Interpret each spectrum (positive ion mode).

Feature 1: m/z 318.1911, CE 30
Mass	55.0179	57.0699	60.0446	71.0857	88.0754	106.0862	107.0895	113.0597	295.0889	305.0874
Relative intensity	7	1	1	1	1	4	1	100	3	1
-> The ion is C15H28NO6+. tR 314 s.
Assigned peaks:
55.0179 = C3H3O+
113.0597 = C6H9O2+

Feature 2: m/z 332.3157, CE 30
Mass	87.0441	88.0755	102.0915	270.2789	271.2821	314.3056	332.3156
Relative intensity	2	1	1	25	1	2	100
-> C19H42NO3+; most likely C19H41NO3 as [M+H]+. No structure assigned. tR 289 s.
Ranked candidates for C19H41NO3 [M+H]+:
CCCCCCCCCCCCCN(CCO)CCOCCO (in silico) 16%
not listed 84%
Assigned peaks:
87.0441 = C4H7O2+
88.0755 = C4H10NO+
270.2789 = C17H36NO+ (C2H6O2 lost)
314.3056 = C19H40NO2+ (H2O lost)
332.3156 = C19H42NO3+ precursor

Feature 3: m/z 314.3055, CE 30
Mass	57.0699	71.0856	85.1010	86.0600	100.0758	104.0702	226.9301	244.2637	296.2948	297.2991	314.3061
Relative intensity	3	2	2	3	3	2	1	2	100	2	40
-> C19H40NO2+; most likely C19H39NO2 as [M+H]+. No structure assigned. tR 310 s.
Assigned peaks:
296.2948 = C19H38NO+ (H2O lost)
314.3061 = C19H40NO2+ precursor

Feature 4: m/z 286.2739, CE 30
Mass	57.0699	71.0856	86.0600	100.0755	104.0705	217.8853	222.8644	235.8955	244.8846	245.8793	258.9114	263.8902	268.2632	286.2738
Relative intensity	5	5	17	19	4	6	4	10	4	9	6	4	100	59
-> The ion is C17H36NO2+. Possibly formed in the source. tR 287 s.
Assigned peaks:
57.0699 = C4H9+
71.0856 = C5H11+
86.0600 = C4H8NO+
100.0755 = C5H10NO+ (C12H26O lost)
104.0705 = C4H10NO2+ (C13H26 lost)
268.2632 = C17H34NO+ (H2O lost)
286.2738 = C17H36NO2+ precursor

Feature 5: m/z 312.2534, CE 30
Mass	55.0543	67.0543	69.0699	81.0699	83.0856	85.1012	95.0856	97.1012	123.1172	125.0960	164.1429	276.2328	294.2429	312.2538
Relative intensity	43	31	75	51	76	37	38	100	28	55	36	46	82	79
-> Level 3: related to the [M+H-H2O]+ ion of 12-Hydroxy lauric acid, O=C(O)CCCCCCCCCCCO, with +C6H11NO (+113.0841 Da). That gives C18H34NO3+. Treat the relationship as a lead only. tR 310 s.
Assigned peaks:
55.0543 = C4H7+
67.0543 = C5H7+
69.0699 = C5H9+
81.0699 = C6H9+
83.0856 = C6H11+
85.1012 = C6H13+
95.0856 = C7H11+
97.1012 = C7H13+
123.1172 = C9H15+ (C9H19NO3 lost)
125.0960 = C8H13O+ (C10H21NO2 lost)
276.2328 = C18H30NO+ (2 H2O lost)
294.2429 = C18H32NO2+ (H2O lost)
312.2538 = C18H34NO3+ precursor

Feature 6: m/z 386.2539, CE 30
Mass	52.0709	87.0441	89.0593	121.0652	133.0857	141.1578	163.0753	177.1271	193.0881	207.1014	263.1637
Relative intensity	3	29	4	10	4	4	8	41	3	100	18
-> The ion is C20H36NO6+. Class: Benzene and substituted derivatives. tR 297 s.
Assigned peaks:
87.0441 = C4H7O2+
121.0652 = C8H9O+
133.0857 = C6H13O3+
163.0753 = C10H11O2+
177.1271 = C12H17O+
207.1014 = C12H15O3+ (C8H21NO3 lost)

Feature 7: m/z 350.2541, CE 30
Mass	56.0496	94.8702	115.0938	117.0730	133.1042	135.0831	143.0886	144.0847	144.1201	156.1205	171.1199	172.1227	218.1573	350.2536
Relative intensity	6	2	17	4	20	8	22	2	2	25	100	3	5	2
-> No annotation. tR 307 s.

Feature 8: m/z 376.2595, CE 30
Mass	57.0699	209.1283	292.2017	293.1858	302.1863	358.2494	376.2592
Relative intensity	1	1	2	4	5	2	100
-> The ion is C21H34N3O3+. tR 311 s.
Assigned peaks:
57.0699 = C4H9+
209.1283 = C11H17N2O2+ (C10H17NO lost)
292.2017 = C16H26N3O2+ (C5H8O lost)
293.1858 = C16H25N2O3+ (C5H9N lost)
302.1863 = C17H24N3O2+ (C4H10O lost)
358.2494 = C21H32N3O2+ (H2O lost)
376.2592 = C21H34N3O3+ precursor

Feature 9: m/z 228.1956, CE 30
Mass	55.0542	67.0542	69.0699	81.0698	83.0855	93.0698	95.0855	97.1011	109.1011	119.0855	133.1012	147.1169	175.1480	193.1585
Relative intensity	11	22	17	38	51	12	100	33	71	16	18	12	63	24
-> The ion is C13H26NO2+. Class: Fatty Acyls. tR 289 s.
Assigned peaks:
55.0542 = C4H7+ (C9H19NO2 lost)
67.0542 = C5H7+ (C8H19NO2 lost)
69.0699 = C5H9+ (C8H17NO2 lost)
81.0698 = C6H9+ (C7H17NO2 lost)
83.0855 = C6H11+ (C7H15NO2 lost)
93.0698 = C7H9+ (C6H17NO2 lost)
95.0855 = C7H11+ (C6H15NO2 lost)
97.1011 = C7H13+ (C6H13NO2 lost)
109.1011 = C8H13+ (C5H13NO2 lost)
119.0855 = C9H11+ (C4H15NO2 lost)
133.1012 = C10H13+ (C3H13NO2 lost)
147.1169 = C11H15+ (C2H11NO2 lost)
175.1480 = C13H19+ (2 H2O + NH3 lost)
193.1585 = C13H21O+ (H2O + NH3 lost)

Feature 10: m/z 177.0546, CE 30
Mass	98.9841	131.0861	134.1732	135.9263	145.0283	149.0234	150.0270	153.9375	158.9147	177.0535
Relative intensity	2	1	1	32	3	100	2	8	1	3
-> The ion is C10H9O3+. tR 308 s.
Ranked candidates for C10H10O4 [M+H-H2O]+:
Monoethyl phthalate, CCOC(=O)c1ccccc1C(=O)O 26%
not listed 74%
Assigned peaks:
149.0234 = C8H5O3+ (C2H4 lost)
177.0535 = C10H9O3+ precursor

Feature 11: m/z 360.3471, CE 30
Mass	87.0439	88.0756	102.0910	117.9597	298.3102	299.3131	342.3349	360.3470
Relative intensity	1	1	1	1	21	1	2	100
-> C21H46NO3+; most likely C21H45NO3 as [M+H]+. No structure assigned. tR 307 s.
Ranked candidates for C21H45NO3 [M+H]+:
CCCCCCCCCCCCCCCN(CCO)CCOCCO (in silico) 21%
not listed 79%
Assigned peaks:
88.0756 = C4H10NO+
298.3102 = C19H40NO+ (C2H6O2 lost)
360.3470 = C21H46NO3+ precursor

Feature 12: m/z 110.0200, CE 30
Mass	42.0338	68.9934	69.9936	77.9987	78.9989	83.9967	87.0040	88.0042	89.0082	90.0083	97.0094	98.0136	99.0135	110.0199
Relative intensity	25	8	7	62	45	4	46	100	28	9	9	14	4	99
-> Unknown. tR 289 s.

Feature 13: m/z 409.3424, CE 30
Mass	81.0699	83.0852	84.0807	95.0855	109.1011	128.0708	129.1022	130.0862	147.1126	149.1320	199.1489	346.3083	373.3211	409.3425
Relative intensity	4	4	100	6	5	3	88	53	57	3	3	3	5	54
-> C24H45N2O3+; most likely C24H44N2O3 as [M+H]+. No structure assigned. tR 303 s.
Assigned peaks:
83.0852 = C6H11+
84.0807 = C5H10N+
95.0855 = C7H11+
109.1011 = C8H13+
129.1022 = C6H13N2O+
130.0862 = C6H12NO2+
147.1126 = C6H15N2O2+
373.3211 = C24H41N2O+ (2 H2O lost)
409.3425 = C24H45N2O3+ precursor

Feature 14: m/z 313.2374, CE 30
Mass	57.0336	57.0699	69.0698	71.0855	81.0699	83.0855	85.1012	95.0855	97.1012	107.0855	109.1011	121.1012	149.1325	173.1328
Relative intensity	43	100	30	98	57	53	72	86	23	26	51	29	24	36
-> The ion is C18H33O4+. tR 304 s.
Assigned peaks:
57.0336 = C3H5O+
57.0699 = C4H9+
69.0698 = C5H9+
71.0855 = C5H11+
81.0699 = C6H9+
83.0855 = C6H11+
85.1012 = C6H13+
95.0855 = C7H11+
97.1012 = C7H13+
107.0855 = C8H11+
109.1011 = C8H13+
121.1012 = C9H13+ (C9H20O4 lost)
149.1325 = C11H17+ (C7H16O4 lost)

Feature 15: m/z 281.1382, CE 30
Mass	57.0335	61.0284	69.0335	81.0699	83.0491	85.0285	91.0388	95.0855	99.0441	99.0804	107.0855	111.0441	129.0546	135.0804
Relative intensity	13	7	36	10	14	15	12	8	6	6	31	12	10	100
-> The ion is C15H21O5+. tR 314 s.
Ranked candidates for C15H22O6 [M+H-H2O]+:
Cc1ccc(C2OC(CO)C(O)C(C(O)CO)O2)cc1C 27%
Cc1ccc(C2OCC(O)C(C(O)C(O)CO)O2)cc1C 9%
Cc1ccc(C2OCC(O)C(C(O)C(O)CO)O2)c(C)c1 7%
not listed 57%
Assigned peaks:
57.0335 = C3H5O+
61.0284 = C2H5O2+
69.0335 = C4H5O+
81.0699 = C6H9+
83.0491 = C5H7O+ (C10H14O4 lost)
85.0285 = C4H5O2+ (C11H16O3 lost)
91.0388 = C3H7O3+ (C12H14O2 lost)
95.0855 = C7H11+ (C8H10O5 lost)
99.0441 = C5H7O2+ (C10H14O3 lost)
99.0804 = C6H11O+ (C9H10O4 lost)
107.0855 = C8H11+ (C7H10O5 lost)
111.0441 = C6H7O2+ (C9H14O3 lost)
129.0546 = C6H9O3+ (C9H12O2 lost)
135.0804 = C9H11O+ (C6H10O4 lost)

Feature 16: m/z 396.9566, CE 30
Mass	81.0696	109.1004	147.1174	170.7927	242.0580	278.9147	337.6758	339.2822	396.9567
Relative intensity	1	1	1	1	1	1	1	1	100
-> Unknown. tR 287 s.

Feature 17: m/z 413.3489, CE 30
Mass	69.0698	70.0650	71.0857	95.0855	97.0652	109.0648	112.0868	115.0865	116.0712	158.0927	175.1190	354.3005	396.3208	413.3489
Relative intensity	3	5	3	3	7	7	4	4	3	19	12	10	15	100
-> [M+H]+ of C22H44N4O3. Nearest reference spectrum C16:0 N-Acyl Arginine, CCCCCCCCCCCCCCCC(=O)NC(CCCN=C(N)N)C(=O)O; the fit is partial, so an isomer is as likely. Chain isomers are possible. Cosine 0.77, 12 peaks. tR 309 s.
Assigned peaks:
69.0698 = C5H9+
70.0650 = C4H8N+
71.0857 = C5H11+
95.0855 = C7H11+
112.0868 = C5H10N3+
115.0865 = C5H11N2O+
116.0712 = C5H10NO2+
158.0927 = C6H12N3O2+
175.1190 = C6H15N4O2+
354.3005 = C21H40NO3+ (CH5N3 lost)
413.3489 = C22H45N4O3+ precursor

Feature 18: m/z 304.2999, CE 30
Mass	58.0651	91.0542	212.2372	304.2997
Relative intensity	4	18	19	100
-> Benzododecinium, CCCCCCCCCCCC[N+](C)(C)Cc1ccccc1 or a close isomer (C21H38N, [M]+). Class: Benzene and substituted derivatives. tR 308 s.
Ranked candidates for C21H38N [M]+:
Benzododecinium, CCCCCCCCCCCC[N+](C)(C)Cc1ccccc1 96%
not listed 4%
Assigned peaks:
58.0651 = C3H8N+
91.0542 = C7H7+
212.2372 = C14H30N+ (C7H8 lost)
304.2997 = C21H38N+ precursor

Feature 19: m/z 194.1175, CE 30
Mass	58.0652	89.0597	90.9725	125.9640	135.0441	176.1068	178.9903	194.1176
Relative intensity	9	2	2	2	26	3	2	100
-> Not annotated. tR 293 s.

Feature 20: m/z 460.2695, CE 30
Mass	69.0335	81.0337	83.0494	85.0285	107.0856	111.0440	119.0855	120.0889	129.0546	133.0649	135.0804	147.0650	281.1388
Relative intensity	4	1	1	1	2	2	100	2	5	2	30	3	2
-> The ion is best explained as C26H38NO6+. tR 314 s.
Assigned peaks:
119.0855 = C9H11+
129.0546 = C6H9O3+
135.0804 = C9H11O+

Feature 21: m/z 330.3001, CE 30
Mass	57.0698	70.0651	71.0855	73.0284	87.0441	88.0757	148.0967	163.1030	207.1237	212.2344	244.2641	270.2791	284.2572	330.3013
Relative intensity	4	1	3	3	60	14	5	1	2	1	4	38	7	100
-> The ion is C19H40NO3+. tR 294 s.
Assigned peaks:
57.0698 = C4H9+
71.0855 = C5H11+
73.0284 = C3H5O2+
87.0441 = C4H7O2+
88.0757 = C4H10NO+
148.0967 = C6H14NO3+ (C13H26 lost)
244.2641 = C15H34NO+ (C4H6O2 lost)
270.2791 = C17H36NO+ (C2H4O2 lost)
330.3013 = C19H40NO3+ precursor

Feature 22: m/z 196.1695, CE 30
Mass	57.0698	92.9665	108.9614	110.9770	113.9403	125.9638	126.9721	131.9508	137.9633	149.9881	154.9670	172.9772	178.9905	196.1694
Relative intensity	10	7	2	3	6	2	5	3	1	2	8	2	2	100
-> Not annotated. tR 295 s.

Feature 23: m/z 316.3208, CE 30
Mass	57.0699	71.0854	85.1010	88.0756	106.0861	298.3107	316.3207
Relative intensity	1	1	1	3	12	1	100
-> The ion is C19H42NO2+. tR 305 s.
Assigned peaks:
57.0699 = C4H9+
71.0854 = C5H11+
85.1010 = C6H13+
298.3107 = C19H40NO+ (H2O lost)
316.3207 = C19H42NO2+ precursor

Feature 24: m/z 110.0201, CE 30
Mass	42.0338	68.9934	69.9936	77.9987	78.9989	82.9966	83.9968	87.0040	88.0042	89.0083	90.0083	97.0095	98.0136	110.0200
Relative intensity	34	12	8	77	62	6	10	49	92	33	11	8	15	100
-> Not annotated. tR 310 s.

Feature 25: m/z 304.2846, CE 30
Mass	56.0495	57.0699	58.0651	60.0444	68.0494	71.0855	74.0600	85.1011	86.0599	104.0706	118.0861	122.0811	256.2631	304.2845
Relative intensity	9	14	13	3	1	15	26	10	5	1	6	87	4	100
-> The ion is C17H38NO3+. tR 287 s.
Assigned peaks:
56.0495 = C3H6N+
57.0699 = C4H9+
58.0651 = C3H8N+
71.0855 = C5H11+
74.0600 = C3H8NO+
85.1011 = C6H13+
86.0599 = C4H8NO+
118.0861 = C5H12NO2+ (C12H26O lost)
122.0811 = C4H12NO3+ (C13H26 lost)
256.2631 = C16H34NO+ (CH4O2 lost)
304.2845 = C17H38NO3+ precursor

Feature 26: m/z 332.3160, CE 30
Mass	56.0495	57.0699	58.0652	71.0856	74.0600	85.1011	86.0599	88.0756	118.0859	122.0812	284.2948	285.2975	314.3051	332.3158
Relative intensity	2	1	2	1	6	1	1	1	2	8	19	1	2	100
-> The ion is C19H42NO3+. Class: Organonitrogen compounds. tR 309 s.
Ranked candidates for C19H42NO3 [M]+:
CCCCCCCCCCCCCCC[N+](O)(CCO)CCO (in silico) 14%
not listed 86%
Assigned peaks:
56.0495 = C3H6N+
57.0699 = C4H9+
58.0652 = C3H8N+
71.0856 = C5H11+
74.0600 = C3H8NO+
85.1011 = C6H13+
86.0599 = C4H8NO+
88.0756 = C4H10NO+
118.0859 = C5H12NO2+
122.0812 = C4H12NO3+
284.2948 = C18H38NO+ (CH4O2 lost)
314.3051 = C19H40NO2+ (H2O lost)
332.3158 = C19H42NO3+ precursor

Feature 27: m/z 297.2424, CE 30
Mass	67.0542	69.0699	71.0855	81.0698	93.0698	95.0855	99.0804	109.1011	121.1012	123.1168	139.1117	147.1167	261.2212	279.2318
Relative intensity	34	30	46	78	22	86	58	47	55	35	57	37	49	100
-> The ion is C18H33O3+. tR 297 s.
Assigned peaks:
67.0542 = C5H7+
69.0699 = C5H9+
71.0855 = C5H11+
81.0698 = C6H9+
93.0698 = C7H9+
95.0855 = C7H11+
99.0804 = C6H11O+ (C12H22O2 lost)
109.1011 = C8H13+ (C10H20O3 lost)
121.1012 = C9H13+ (C9H20O3 lost)
123.1168 = C9H15+ (C9H18O3 lost)
139.1117 = C9H15O+ (C9H18O2 lost)
147.1167 = C11H15+ (C7H18O3 lost)
261.2212 = C18H29O+ (2 H2O lost)
279.2318 = C18H31O2+ (H2O lost)

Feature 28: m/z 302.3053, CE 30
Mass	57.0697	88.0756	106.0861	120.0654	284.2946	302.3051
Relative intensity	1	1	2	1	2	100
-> The ion is C18H40NO2+. tR 297 s.
Ranked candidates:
stearic acid, CCCCCCCCCCCCCCCCCC(=O)O as [M+NH4]+ 30%
2,2'-(Tetradecylimino)diethanol, CCCCCCCCCCCCCCN(CCO)CCO as [M+H]+ 16%
not listed 54%
Assigned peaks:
57.0697 = C4H9+
88.0756 = C4H10NO+
106.0861 = C4H12NO2+ (C14H28 lost)
284.2946 = C18H38NO+ (H2O lost)
302.3051 = C18H40NO2+ precursor

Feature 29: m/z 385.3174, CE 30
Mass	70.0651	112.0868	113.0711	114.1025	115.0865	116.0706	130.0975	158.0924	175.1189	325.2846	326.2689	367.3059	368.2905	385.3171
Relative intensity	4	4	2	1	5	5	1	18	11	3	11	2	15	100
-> C20H41N4O3+; most likely C20H40N4O3 as [M+H]+. No structure assigned. tR 290 s.
Ranked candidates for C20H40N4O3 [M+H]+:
C14:0 N-Acyl Arginine, CCCCCCCCCCCCCC(=O)NC(CCCN=C(N)N)C(=O)O 21%
not listed 79%
Assigned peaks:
70.0651 = C4H8N+
112.0868 = C5H10N3+
113.0711 = C5H9N2O+
114.1025 = C5H12N3+
115.0865 = C5H11N2O+
116.0706 = C5H10NO2+
130.0975 = C5H12N3O+
158.0924 = C6H12N3O2+
175.1189 = C6H15N4O2+
325.2846 = C19H37N2O2+ (CH4N2O lost)
326.2689 = C19H36NO3+ (CH5N3 lost)
367.3059 = C20H39N4O2+ (H2O lost)
368.2905 = C20H38N3O3+ (NH3 lost)
385.3171 = C20H41N4O3+ precursor

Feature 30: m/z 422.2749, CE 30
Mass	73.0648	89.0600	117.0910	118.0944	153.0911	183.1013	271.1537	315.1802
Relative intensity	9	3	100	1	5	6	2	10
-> C20H40NO8+; most likely C20H36O8 as [M+NH4]+. No structure assigned. tR 306 s.
Ranked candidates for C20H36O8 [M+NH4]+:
bis[2-(2-ethoxyethoxy)ethyl] cyclohexane-1,4-dicarboxylate, CCOCCOCCOC(=O)C1CCC(C(=O)OCCOCCOCC)CC1 39%
bis[2-(2-ethoxyethoxy)ethyl] cyclohexane-1,2-dicarboxylate, CCOCCOCCOC(=O)C1CCCCC1C(=O)OCCOCCOCC 5%
not listed 56%
Assigned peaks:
73.0648 = C4H9O+
117.0910 = C6H13O2+
153.0911 = C9H13O2+
183.1013 = C10H15O3+

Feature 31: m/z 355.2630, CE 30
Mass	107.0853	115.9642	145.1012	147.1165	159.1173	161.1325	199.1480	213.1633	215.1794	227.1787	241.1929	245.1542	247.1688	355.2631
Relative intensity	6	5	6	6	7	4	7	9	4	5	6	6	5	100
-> The ion is C24H35O2+. tR 295 s.
Assigned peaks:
107.0853 = C8H11+
145.1012 = C11H13+
147.1165 = C11H15+
159.1173 = C12H15+ (C12H20O2 lost)
161.1325 = C12H17+ (C12H18O2 lost)
199.1480 = C15H19+ (C9H16O2 lost)
213.1633 = C16H21+ (C8H14O2 lost)
215.1794 = C16H23+ (C8H12O2 lost)
227.1787 = C17H23+ (C7H12O2 lost)
245.1542 = C16H21O2+ (C8H14 lost)
247.1688 = C16H23O2+ (C8H12 lost)
355.2631 = C24H35O2+ precursor

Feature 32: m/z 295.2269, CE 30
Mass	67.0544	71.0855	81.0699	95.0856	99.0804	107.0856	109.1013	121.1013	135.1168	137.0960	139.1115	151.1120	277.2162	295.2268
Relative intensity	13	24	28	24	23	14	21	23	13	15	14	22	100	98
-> The ion is C18H31O3+. tR 312 s.
Assigned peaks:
67.0544 = C5H7+
71.0855 = C5H11+
81.0699 = C6H9+
95.0856 = C7H11+
99.0804 = C6H11O+ (C12H20O2 lost)
107.0856 = C8H11+ (C10H20O3 lost)
109.1013 = C8H13+ (C10H18O3 lost)
121.1013 = C9H13+ (C9H18O3 lost)
135.1168 = C10H15+ (C8H16O3 lost)
137.0960 = C9H13O+ (C9H18O2 lost)
139.1115 = C9H15O+ (C9H16O2 lost)
151.1120 = C10H15O+ (C8H16O2 lost)
277.2162 = C18H29O2+ (H2O lost)
295.2268 = C18H31O3+ precursor

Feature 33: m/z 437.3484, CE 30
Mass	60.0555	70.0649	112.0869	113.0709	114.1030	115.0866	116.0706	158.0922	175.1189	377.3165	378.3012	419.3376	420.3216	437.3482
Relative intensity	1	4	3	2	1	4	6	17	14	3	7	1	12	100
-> C24H45N4O3+; most likely C24H44N4O3 as [M+H]+. No structure assigned. Class: Carboxylic acids and derivatives. tR 303 s.
Assigned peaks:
70.0649 = C4H8N+
112.0869 = C5H10N3+
113.0709 = C5H9N2O+
114.1030 = C5H12N3+
115.0866 = C5H11N2O+
116.0706 = C5H10NO2+
158.0922 = C6H12N3O2+
175.1189 = C6H15N4O2+
377.3165 = C23H41N2O2+ (CH4N2O lost)
378.3012 = C23H40NO3+ (CH5N3 lost)
419.3376 = C24H43N4O2+ (H2O lost)
420.3216 = C24H42N3O3+ (NH3 lost)
437.3482 = C24H45N4O3+ precursor

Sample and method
Organism or sample type: Lacticaseibacillus casei
Instrument: Thermo Orbitrap Exploris 120
Treatment: hydrogen peroxide oxidative stress
Material: bacterial cells
Time: 2 hours
Dose: 1.5 mM
Method: positive ion mode, reversed phase
Genotype: wild type
Medium: MRS
Data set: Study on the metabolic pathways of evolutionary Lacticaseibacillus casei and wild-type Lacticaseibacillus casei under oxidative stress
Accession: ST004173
